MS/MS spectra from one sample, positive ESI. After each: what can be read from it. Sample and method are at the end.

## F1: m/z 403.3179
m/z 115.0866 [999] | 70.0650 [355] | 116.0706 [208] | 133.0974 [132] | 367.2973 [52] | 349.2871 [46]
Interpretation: Likely formula C21H42N2O5 ([M+H]+, ion C21H43N2O5+). Confidence 0.97. It comes off at 492 s.
Assigned peaks: 367.2973 C21H39N2O3+ (2 H2O lost); 133.0974 C5H13N2O2+; 116.0706 C5H10NO2+; 115.0866 C5H11N2O+; 70.0650 C4H8N+
Structure candidates for C21H42N2O5 [M+H]+, most likely first: CCCCCCCCCCCCCC(O)C(O)C(=O)NC(CCCN)C(=O)O (in silico) (0.13); NCCCC(NC(=O)CC(O)CCCCCCCCCCCCCO)C(=O)O (in silico) (0.07); other (0.80)

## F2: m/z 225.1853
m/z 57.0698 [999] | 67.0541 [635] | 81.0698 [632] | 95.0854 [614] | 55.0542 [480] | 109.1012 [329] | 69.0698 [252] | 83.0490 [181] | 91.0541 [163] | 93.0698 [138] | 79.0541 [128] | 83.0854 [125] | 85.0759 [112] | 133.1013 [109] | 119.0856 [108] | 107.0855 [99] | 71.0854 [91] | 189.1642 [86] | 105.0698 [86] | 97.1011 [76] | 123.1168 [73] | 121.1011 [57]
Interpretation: Ion formula C14H25O2+; adduct and structure open. Confidence 1.00. It comes off at 492 s.
Assigned peaks: 189.1642 C14H21+ (2 H2O lost); 123.1168 C9H15+; 121.1011 C9H13+; 119.0856 C9H11+; 109.1012 C8H13+; 107.0855 C8H11+; 105.0698 C8H9+; 97.1011 C7H13+; 95.0854 C7H11+; 93.0698 C7H9+; 91.0541 C7H7+; 83.0854 C6H11+; 83.0490 C5H7O+; 81.0698 C6H9+; 79.0541 C6H7+; 71.0854 C5H11+; 69.0698 C5H9+; 67.0541 C5H7+; 57.0698 C4H9+; 55.0542 C4H7+

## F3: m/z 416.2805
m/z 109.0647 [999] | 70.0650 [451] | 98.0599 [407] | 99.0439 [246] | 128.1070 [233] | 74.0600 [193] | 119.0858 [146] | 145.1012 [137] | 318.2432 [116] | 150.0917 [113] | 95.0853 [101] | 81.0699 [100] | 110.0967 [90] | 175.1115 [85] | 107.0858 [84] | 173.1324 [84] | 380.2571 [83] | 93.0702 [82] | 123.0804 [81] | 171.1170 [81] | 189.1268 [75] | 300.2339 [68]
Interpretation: Ion formula C25H38NO4+; adduct and structure open. Confidence 1.00. It comes off at 493 s.
Assigned peaks: 380.2571 C25H34NO2+ (2 H2O lost); 318.2432 C20H32NO2+ (C5H6O2 lost); 189.1268 C13H17O+; 175.1115 C12H15O+; 173.1324 C13H17+; 171.1170 C13H15+; 150.0917 C9H12NO+; 145.1012 C11H13+; 128.1070 C7H14NO+; 123.0804 C8H11O+; 119.0858 C9H11+; 110.0967 C7H12N+; 109.0647 C7H9O+; 107.0858 C8H11+; 99.0439 C5H7O2+; 98.0599 C5H8NO+; 95.0853 C7H11+; 93.0702 C7H9+; 81.0699 C6H9+; 74.0600 C3H8NO+; 70.0650 C4H8N+

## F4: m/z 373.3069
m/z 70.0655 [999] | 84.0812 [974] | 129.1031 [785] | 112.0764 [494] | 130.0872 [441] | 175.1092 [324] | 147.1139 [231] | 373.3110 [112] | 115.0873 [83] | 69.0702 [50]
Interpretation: Likely formula C20H40N2O4 ([M+H]+, ion C20H41N2O4+). Confidence 0.91. It comes off at 493 s.
Assigned peaks: 130.0872 C6H12NO2+; 129.1031 C6H13N2O+; 115.0873 C5H11N2O+; 112.0764 C6H10NO+; 84.0812 C5H10N+; 70.0655 C4H8N+; 69.0702 C5H9+
Structure candidates for C20H40N2O4 [M+H]+, most likely first: CCCCCCCCCCCCC(O)CC(=O)NC(CCCN)C(=O)O (in silico) (0.08); other (0.92)

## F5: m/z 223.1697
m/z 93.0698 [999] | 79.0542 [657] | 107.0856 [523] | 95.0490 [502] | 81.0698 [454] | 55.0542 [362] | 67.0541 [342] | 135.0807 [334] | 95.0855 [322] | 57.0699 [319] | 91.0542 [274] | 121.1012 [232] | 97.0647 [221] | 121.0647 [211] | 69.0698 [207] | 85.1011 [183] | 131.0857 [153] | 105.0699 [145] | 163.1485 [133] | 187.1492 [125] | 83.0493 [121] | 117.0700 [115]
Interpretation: Ion formula C14H23O2+; adduct and structure open. Confidence 1.00. It comes off at 496 s.
Assigned peaks: 187.1492 C14H19+ (2 H2O lost); 163.1485 C12H19+ (C2H4O2 lost); 135.0807 C9H11O+ (C5H12O lost); 121.1012 C9H13+; 121.0647 C8H9O+; 117.0700 C9H9+; 107.0856 C8H11+; 105.0699 C8H9+; 97.0647 C6H9O+; 95.0855 C7H11+; 95.0490 C6H7O+; 93.0698 C7H9+; 91.0542 C7H7+; 85.1011 C6H13+; 83.0493 C5H7O+; 81.0698 C6H9+; 79.0542 C6H7+; 69.0698 C5H9+; 67.0541 C5H7+; 57.0699 C4H9+; 55.0542 C4H7+

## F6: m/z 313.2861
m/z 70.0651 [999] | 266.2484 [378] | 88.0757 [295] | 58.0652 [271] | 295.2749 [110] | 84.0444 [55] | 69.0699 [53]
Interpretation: Ion formula C18H37N2O2+; adduct and structure open. Confidence 1.00. It comes off at 501 s.
Assigned peaks: 295.2749 C18H35N2O+ (H2O lost); 266.2484 C17H32NO+ (CH5NO lost); 88.0757 C4H10NO+; 84.0444 C4H6NO+; 70.0651 C4H8N+; 69.0699 C5H9+; 58.0652 C3H8N+

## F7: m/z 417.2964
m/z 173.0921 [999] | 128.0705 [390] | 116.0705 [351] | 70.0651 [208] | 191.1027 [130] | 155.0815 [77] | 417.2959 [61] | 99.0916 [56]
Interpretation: Likely formula C21H40N2O6 ([M+H]+, ion C21H41N2O6+). Confidence 1.00. It comes off at 505 s.
Assigned peaks: 417.2959 precursor; 191.1027 C7H15N2O4+; 173.0921 C7H13N2O3+; 155.0815 C7H11N2O2+; 128.0705 C6H10NO2+; 116.0705 C5H10NO2+; 99.0916 C5H11N2+; 70.0651 C4H8N+

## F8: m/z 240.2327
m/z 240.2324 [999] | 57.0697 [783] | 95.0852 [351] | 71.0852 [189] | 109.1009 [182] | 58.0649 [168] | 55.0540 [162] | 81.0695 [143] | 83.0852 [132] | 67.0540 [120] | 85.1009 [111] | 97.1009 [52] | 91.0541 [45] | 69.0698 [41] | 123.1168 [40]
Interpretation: Ion formula C15H30NO+; adduct and structure open. Confidence 1.00. It comes off at 505 s.
Assigned peaks: 240.2324 precursor; 123.1168 C9H15+; 109.1009 C8H13+; 97.1009 C7H13+; 95.0852 C7H11+; 91.0541 C7H7+; 85.1009 C6H13+; 83.0852 C6H11+; 81.0695 C6H9+; 71.0852 C5H11+; 69.0698 C5H9+; 67.0540 C5H7+; 58.0649 C3H8N+; 57.0697 C4H9+; 55.0540 C4H7+

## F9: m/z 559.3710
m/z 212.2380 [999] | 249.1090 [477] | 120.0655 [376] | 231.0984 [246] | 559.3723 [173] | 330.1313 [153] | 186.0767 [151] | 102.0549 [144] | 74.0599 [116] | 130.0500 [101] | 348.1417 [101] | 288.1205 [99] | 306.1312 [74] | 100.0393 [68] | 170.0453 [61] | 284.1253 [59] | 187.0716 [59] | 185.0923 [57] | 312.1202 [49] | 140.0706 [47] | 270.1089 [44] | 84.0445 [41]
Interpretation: Likely formula C27H50N4O8 ([M+H]+, ion C27H51N4O8+). Confidence 0.96. It comes off at 505 s.
Assigned peaks: 559.3723 precursor; 348.1417 C13H22N3O8+; 270.1089 C11H16N3O5+; 249.1090 C9H17N2O6+; 231.0984 C9H15N2O5+; 212.2380 C14H30N+; 187.0716 C7H11N2O4+; 186.0767 C8H12NO4+; 185.0923 C8H13N2O3+; 170.0453 C7H8NO4+; 140.0706 C7H10NO2+; 130.0500 C5H8NO3+; 120.0655 C4H10NO3+; 102.0549 C4H8NO2+; 100.0393 C4H6NO2+; 84.0445 C4H6NO+; 74.0599 C3H8NO+

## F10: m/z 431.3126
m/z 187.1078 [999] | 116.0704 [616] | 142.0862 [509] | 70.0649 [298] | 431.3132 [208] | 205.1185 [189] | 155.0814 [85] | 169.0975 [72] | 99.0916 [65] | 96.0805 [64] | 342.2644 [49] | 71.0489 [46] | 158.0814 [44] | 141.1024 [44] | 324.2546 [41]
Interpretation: Likely formula C22H42N2O6 ([M+H]+, ion C22H43N2O6+). Confidence 0.98. It comes off at 506 s.
Assigned peaks: 431.3132 precursor; 342.2644 C19H36NO4+ (C3H7NO2 lost); 324.2546 C19H34NO3+; 205.1185 C8H17N2O4+; 187.1078 C8H15N2O3+; 169.0975 C8H13N2O2+; 158.0814 C7H12NO3+; 155.0814 C7H11N2O2+; 142.0862 C7H12NO2+; 141.1024 C7H13N2O+; 116.0704 C5H10NO2+; 99.0916 C5H11N2+; 96.0805 C6H10N+; 71.0489 C4H7O+; 70.0649 C4H8N+

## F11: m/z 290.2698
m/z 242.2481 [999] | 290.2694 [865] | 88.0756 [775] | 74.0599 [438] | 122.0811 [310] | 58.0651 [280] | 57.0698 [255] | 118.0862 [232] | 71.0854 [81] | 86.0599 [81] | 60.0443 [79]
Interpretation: Ion formula C16H36NO3+; adduct and structure open. Confidence 0.99. It comes off at 507 s.
Assigned peaks: 290.2694 precursor; 242.2481 C15H32NO+ (CH4O2 lost); 122.0811 C4H12NO3+; 118.0862 C5H12NO2+; 88.0756 C4H10NO+; 86.0599 C4H8NO+; 74.0599 C3H8NO+; 71.0854 C5H11+; 60.0443 C2H6NO+; 58.0651 C3H8N+; 57.0698 C4H9+

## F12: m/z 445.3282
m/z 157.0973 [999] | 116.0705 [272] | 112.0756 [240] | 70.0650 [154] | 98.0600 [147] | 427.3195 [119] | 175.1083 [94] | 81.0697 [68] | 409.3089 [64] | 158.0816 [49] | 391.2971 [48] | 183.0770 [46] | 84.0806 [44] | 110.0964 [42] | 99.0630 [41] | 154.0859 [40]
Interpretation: Best ion formula, uncertain: C23H45N2O6+. Confidence 0.51. It comes off at 507 s.
Assigned peaks: 391.2971 C23H39N2O3+ (3 H2O lost); 183.0770 C8H11N2O3+; 175.1083 C7H15N2O3+; 158.0816 C7H12NO3+; 157.0973 C7H13N2O2+; 154.0859 C8H12NO2+; 116.0705 C5H10NO2+; 112.0756 C6H10NO+; 110.0964 C7H12N+; 98.0600 C5H8NO+; 84.0806 C5H10N+; 81.0697 C6H9+; 70.0650 C4H8N+

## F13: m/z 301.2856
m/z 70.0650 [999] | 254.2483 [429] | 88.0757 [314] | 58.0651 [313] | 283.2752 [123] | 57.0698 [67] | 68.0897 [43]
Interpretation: Likely formula C17H36N2O2 ([M+H]+, ion C17H37N2O2+). Confidence 0.73. It comes off at 509 s.
Assigned peaks: 283.2752 C17H35N2O+ (H2O lost); 254.2483 C16H32NO+ (CH5NO lost); 88.0757 C4H10NO+; 70.0650 C4H8N+; 58.0651 C3H8N+; 57.0698 C4H9+

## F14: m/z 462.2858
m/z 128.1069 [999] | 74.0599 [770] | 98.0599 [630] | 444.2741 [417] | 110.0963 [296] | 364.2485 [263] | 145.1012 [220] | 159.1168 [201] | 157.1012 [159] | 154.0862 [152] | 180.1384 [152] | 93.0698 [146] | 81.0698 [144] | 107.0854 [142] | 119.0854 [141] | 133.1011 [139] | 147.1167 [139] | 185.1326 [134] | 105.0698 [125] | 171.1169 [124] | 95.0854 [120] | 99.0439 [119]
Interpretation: Ion formula C26H40NO6+; adduct and structure open. Confidence 1.00. It comes off at 509 s.
Assigned peaks: 444.2741 C26H38NO5+ (H2O lost); 364.2485 C21H34NO4+ (C5H6O2 lost); 185.1326 C14H17+; 180.1384 C11H18NO+; 171.1169 C13H15+; 159.1168 C12H15+; 157.1012 C12H13+; 154.0862 C8H12NO2+; 147.1167 C11H15+; 145.1012 C11H13+; 133.1011 C10H13+; 128.1069 C7H14NO+; 119.0854 C9H11+; 110.0963 C7H12N+; 107.0854 C8H11+; 105.0698 C8H9+; 99.0439 C5H7O2+; 98.0599 C5H8NO+; 95.0854 C7H11+; 93.0698 C7H9+; 81.0698 C6H9+; 74.0599 C3H8NO+

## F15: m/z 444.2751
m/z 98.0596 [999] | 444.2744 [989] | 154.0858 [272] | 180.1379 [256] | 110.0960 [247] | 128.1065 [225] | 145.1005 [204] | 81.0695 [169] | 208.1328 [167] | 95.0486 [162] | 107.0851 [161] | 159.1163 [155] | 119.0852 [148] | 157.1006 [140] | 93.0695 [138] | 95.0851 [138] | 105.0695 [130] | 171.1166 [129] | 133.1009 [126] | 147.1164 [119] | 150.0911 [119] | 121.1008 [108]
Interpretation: Ion formula C26H38NO5+; adduct and structure open. Confidence 0.99. It comes off at 509 s.
Assigned peaks: 444.2744 precursor; 208.1328 C12H18NO2+; 180.1379 C11H18NO+; 171.1166 C13H15+; 159.1163 C12H15+; 157.1006 C12H13+; 154.0858 C8H12NO2+; 150.0911 C9H12NO+; 147.1164 C11H15+; 145.1005 C11H13+; 133.1009 C10H13+; 128.1065 C7H14NO+; 121.1008 C9H13+; 119.0852 C9H11+; 110.0960 C7H12N+; 107.0851 C8H11+; 105.0695 C8H9+; 98.0596 C5H8NO+; 95.0851 C7H11+; 95.0486 C6H7O+; 93.0695 C7H9+; 81.0695 C6H9+

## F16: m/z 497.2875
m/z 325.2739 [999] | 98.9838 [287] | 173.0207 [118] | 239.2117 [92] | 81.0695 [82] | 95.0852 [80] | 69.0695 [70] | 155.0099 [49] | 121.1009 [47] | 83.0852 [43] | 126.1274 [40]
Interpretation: Likely formula C23H45O9P ([M+H]+, ion C23H46O9P+). Confidence 0.96. It comes off at 511 s.
Assigned peaks: 325.2739 C20H37O3+; 173.0207 C3H10O6P+; 155.0099 C3H8O5P+; 121.1009 C9H13+; 98.9838 H4O4P+; 95.0852 C7H11+; 83.0852 C6H11+; 81.0695 C6H9+; 69.0695 C5H9+

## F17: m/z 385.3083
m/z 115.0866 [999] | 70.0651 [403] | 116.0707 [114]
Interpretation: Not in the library, but it fragments like FA 16:1 amide of ornithine offset by +15.9949 = +O. So [M+H]+ of C21H40N2O4. Probably an extra oxygen (hydroxylated or oxidized form); the site is not known. It comes off at 512 s.
Assigned peaks: 116.0707 C5H10NO2+; 115.0866 C5H11N2O+; 70.0651 C4H8N+

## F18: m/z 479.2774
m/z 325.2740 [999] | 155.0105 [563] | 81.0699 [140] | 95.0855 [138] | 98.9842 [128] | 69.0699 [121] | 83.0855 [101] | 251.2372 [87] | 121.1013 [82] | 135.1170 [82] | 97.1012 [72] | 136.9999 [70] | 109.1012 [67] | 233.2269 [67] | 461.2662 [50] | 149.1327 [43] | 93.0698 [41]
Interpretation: Ion formula C23H44O8P+; adduct and structure open. Likely class: Glycerophospholipids. Confidence 0.91. It comes off at 513 s.
Assigned peaks: 461.2662 C23H42O7P+ (H2O lost); 325.2740 C20H37O3+; 251.2372 C17H31O+; 233.2269 C17H29+; 155.0105 C3H8O5P+; 149.1327 C11H17+; 136.9999 C3H6O4P+; 135.1170 C10H15+; 121.1013 C9H13+; 109.1012 C8H13+; 98.9842 H4O4P+; 97.1012 C7H13+; 95.0855 C7H11+; 93.0698 C7H9+; 83.0855 C6H11+; 81.0699 C6H9+; 69.0699 C5H9+

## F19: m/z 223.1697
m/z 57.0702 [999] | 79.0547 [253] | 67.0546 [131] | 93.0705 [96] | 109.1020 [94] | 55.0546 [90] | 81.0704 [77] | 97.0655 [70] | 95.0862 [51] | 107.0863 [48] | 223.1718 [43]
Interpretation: Ion formula C14H23O2+; adduct and structure open. Confidence 1.00. It comes off at 517 s.
Assigned peaks: 223.1718 precursor; 109.1020 C8H13+; 107.0863 C8H11+; 97.0655 C6H9O+; 95.0862 C7H11+; 93.0705 C7H9+; 81.0704 C6H9+; 79.0547 C6H7+; 67.0546 C5H7+; 57.0702 C4H9+; 55.0546 C4H7+

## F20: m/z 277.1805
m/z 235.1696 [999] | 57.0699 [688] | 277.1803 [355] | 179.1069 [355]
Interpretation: Ion formula C17H25O3+; adduct and structure open. Confidence 0.99. It comes off at 521 s.
Assigned peaks: 277.1803 precursor; 235.1696 C15H23O2+ (C2H2O lost); 179.1069 C11H15O2+ (C6H10O lost); 57.0699 C4H9+

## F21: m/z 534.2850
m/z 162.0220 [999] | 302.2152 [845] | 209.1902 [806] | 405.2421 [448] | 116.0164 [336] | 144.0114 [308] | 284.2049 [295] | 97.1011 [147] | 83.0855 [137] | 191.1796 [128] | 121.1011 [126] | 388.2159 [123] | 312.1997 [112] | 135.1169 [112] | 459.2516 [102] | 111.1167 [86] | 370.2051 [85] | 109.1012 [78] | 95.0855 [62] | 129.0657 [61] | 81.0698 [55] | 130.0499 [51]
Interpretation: Likely formula C24H43N3O8S ([M+H]+, ion C24H44N3O8S+). Confidence 0.98. It comes off at 522 s.
Assigned peaks: 459.2516 C22H39N2O6S+ (C2H5NO2 lost); 405.2421 C19H37N2O5S+; 388.2159 C19H34NO5S+; 370.2051 C19H32NO4S+; 312.1997 C17H30NO2S+; 302.2152 C16H32NO2S+; 284.2049 C16H30NOS+; 209.1902 C14H25O+; 191.1796 C14H23+; 162.0220 C5H8NO3S+; 144.0114 C5H6NO2S+; 135.1169 C10H15+; 130.0499 C5H8NO3+; 129.0657 C5H9N2O2+; 121.1011 C9H13+; 116.0164 C4H6NOS+; 111.1167 C8H15+; 109.1012 C8H13+; 97.1011 C7H13+; 95.0855 C7H11+; 83.0855 C6H11+; 81.0698 C6H9+
Structure candidates for C24H43N3O8S [M+H]+, most likely first: CCCCCCCCCCCC(CC(=O)O)SCC(NC(=O)CCC(N)C(=O)O)C(=O)NCC(=O)O (in silico) (0.13); CCCCCCCCCCC(O)C(CC=O)SCC(NC(=O)CCC(N)C(=O)O)C(=O)NCC(=O)O (0.06); other (0.81)

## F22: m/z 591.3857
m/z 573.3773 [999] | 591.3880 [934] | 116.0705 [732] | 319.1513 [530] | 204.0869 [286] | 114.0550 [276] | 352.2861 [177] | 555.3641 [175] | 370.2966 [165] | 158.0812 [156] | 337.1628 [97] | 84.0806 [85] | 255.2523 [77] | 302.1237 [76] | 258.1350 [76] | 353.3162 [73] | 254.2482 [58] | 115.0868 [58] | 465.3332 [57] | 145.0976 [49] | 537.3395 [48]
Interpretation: Formula C29H54N2O10 ([M+H]+), rings plus double bonds: 4. No structure assigned. It comes off at 525 s.
Assigned peaks: 591.3880 precursor; 573.3773 C29H53N2O9+ (H2O lost); 555.3641 C29H51N2O8+ (2 H2O lost); 537.3395 C25H49N2O10+ (C4H6 lost); 465.3332 C26H45N2O5+; 370.2966 C21H40NO4+; 353.3162 C21H41N2O2+; 352.2861 C21H38NO3+; 319.1513 C13H23N2O7+; 302.1237 C13H20NO7+; 254.2482 C16H32NO+; 204.0869 C8H14NO5+; 158.0812 C7H12NO3+; 145.0976 C6H13N2O2+; 116.0705 C5H10NO2+; 115.0868 C5H11N2O+; 114.0550 C5H8NO2+; 84.0806 C5H10N+

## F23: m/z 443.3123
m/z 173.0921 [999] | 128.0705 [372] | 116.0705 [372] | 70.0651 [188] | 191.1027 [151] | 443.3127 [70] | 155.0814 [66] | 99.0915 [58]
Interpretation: Likely formula C23H42N2O6 ([M+H]+, ion C23H43N2O6+). Confidence 0.98. It comes off at 525 s.
Assigned peaks: 443.3127 precursor; 191.1027 C7H15N2O4+; 173.0921 C7H13N2O3+; 155.0814 C7H11N2O2+; 128.0705 C6H10NO2+; 116.0705 C5H10NO2+; 99.0915 C5H11N2+; 70.0651 C4H8N+

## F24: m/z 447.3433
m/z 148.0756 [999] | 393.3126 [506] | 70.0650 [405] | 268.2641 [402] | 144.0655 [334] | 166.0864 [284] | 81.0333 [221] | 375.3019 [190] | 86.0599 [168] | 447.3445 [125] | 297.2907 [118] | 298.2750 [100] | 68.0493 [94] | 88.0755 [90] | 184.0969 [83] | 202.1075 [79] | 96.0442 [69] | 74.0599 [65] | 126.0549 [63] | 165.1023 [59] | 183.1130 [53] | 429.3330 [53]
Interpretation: Likely formula C23H46N2O6 ([M+H]+, ion C23H47N2O6+). Confidence 0.96. It comes off at 527 s.
Assigned peaks: 447.3445 precursor; 429.3330 C23H45N2O5+ (H2O lost); 393.3126 C23H41N2O3+ (3 H2O lost); 375.3019 C23H39N2O2+ (H8O4 lost); 298.2750 C18H36NO2+; 297.2907 C18H37N2O+; 268.2641 C17H34NO+; 202.1075 C9H16NO4+; 184.0969 C9H14NO3+; 183.1130 C9H15N2O2+; 166.0864 C9H12NO2+; 165.1023 C9H13N2O+; 148.0756 C9H10NO+; 144.0655 C6H10NO3+; 126.0549 C6H8NO2+; 96.0442 C5H6NO+; 88.0755 C4H10NO+; 86.0599 C4H8NO+; 81.0333 C5H5O+; 74.0599 C3H8NO+; 70.0650 C4H8N+; 68.0493 C4H6N+

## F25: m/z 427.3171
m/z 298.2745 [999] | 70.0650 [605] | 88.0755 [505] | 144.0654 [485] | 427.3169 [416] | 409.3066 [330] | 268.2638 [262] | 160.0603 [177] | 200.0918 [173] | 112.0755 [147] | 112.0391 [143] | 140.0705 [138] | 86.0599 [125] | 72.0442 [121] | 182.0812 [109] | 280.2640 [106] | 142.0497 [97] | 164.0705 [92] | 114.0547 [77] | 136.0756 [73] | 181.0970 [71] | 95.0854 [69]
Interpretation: Best ion formula, uncertain: C23H43N2O5+. Confidence 0.86. It comes off at 527 s.
Assigned peaks: 427.3169 precursor; 409.3066 C23H41N2O4+ (H2O lost); 298.2745 C18H36NO2+; 280.2640 C18H34NO+; 268.2638 C17H34NO+; 200.0918 C9H14NO4+; 182.0812 C9H12NO3+; 181.0970 C9H13N2O2+; 164.0705 C9H10NO2+; 160.0603 C6H10NO4+; 144.0654 C6H10NO3+; 142.0497 C6H8NO3+; 140.0705 C7H10NO2+; 136.0756 C8H10NO+; 114.0547 C5H8NO2+; 112.0755 C6H10NO+; 112.0391 C5H6NO2+; 95.0854 C7H11+; 88.0755 C4H10NO+; 86.0599 C4H8NO+; 72.0442 C3H6NO+; 70.0650 C4H8N+

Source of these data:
Organism: Burkholderia
MS platform: Orbitrap ID-X
Preparation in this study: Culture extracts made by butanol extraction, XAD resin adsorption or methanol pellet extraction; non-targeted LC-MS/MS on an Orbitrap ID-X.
Sample: method: Orbitrap ID-X LC-MS/MS; extract: butanol; medium: M20
Project: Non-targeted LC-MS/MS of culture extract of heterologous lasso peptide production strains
